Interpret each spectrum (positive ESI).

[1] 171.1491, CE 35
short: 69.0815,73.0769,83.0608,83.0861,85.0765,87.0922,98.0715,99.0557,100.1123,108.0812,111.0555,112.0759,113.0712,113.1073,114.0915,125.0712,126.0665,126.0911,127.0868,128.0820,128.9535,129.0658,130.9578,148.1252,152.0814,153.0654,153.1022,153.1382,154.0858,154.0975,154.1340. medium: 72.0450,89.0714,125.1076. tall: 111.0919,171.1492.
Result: Likely formula C9H18N2O ([M+H]+, ion C9H19N2O+). tR 0.6 min.
Fragment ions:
- 72.0450 C3H6NO+
- 83.0608 C4H7N2+
- 83.0861 C6H11+
- 85.0765 C4H9N2+
- 87.0922 C4H11N2+
- 89.0714 C3H9N2O+
- 100.1123 C6H14N+
- 111.0919 C6H11N2+
- 113.0712 C5H9N2O+
- 114.0915 C6H12NO+
- 125.1076 C7H13N2+
- 127.0868 C6H11N2O+
- 171.1492 precursor
Structure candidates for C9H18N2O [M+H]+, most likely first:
- 12% 3-Cyclohexyl-1,1-dimethylurea, CN(C)C(=O)NC1CCCCC1
- 88% not listed

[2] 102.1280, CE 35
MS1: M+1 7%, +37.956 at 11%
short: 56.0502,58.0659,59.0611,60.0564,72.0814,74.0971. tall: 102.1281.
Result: Likely formula C6H15N ([M+H]+, ion C6H16N+). tR 0.6 min.
Fragment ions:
- 58.0659 C3H8N+
- 72.0814 C4H10N+
- 74.0971 C4H12N+
- 102.1281 precursor
Structure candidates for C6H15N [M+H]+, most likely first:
- 45% Triethylamine, CCN(CC)CC
- 55% not listed

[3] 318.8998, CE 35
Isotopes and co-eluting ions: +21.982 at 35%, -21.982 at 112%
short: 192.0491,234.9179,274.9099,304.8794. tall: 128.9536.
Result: Not annotated. tR 0.7 min.

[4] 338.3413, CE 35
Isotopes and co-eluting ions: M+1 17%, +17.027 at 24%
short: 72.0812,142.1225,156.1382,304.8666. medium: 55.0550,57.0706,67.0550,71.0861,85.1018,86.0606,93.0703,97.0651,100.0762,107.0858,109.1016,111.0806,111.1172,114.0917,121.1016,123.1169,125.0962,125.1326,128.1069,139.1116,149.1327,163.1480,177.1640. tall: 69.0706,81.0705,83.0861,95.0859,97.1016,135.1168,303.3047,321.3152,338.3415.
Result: FA 22:1 amide, C22H43NO, [M+H]+ (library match). tR 0.6 min.
Fragment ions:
- 55.0550 C4H7+
- 57.0706 C4H9+
- 67.0550 C5H7+
- 69.0706 C5H9+
- 71.0861 C5H11+
- 81.0705 C6H9+
- 83.0861 C6H11+
- 85.1018 C6H13+
- 86.0606 C4H8NO+
- 93.0703 C7H9+
- 95.0859 C7H11+
- 97.0651 C6H9O+
- 97.1016 C7H13+
- 100.0762 C5H10NO+
- 107.0858 C8H11+
- 109.1016 C8H13+
- 111.0806 C7H11O+
- 111.1172 C8H15+
- 114.0917 C6H12NO+
- 121.1016 C9H13+
- 123.1169 C9H15+
- 125.0962 C8H13O+
- 125.1326 C9H17+
- 128.1069 C7H14NO+
- 135.1168 C10H15+
- 139.1116 C9H15O+
- 142.1225 C8H16NO+
- 149.1327 C11H17+
- 156.1382 C9H18NO+
- 163.1480 C12H19+
- 177.1640 C13H21+
- 303.3047 C22H39+
- 321.3152 C22H41O+
- 338.3415 precursor

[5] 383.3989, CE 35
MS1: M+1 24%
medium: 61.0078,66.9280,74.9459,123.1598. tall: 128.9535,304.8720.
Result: Not annotated. tR 0.6 min.

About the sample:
Source: Bacteroides fragilis
MS platform: Thermo Q-Exactive HF
Preparation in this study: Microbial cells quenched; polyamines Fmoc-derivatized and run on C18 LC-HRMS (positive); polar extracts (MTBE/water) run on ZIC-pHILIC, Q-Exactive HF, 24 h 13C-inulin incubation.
This injection: material: microbial cells; strain: ATCC 25285; method: HILIC-HRMS; treatment: 13C-labelled inulin tracer; time: 24 h
Title: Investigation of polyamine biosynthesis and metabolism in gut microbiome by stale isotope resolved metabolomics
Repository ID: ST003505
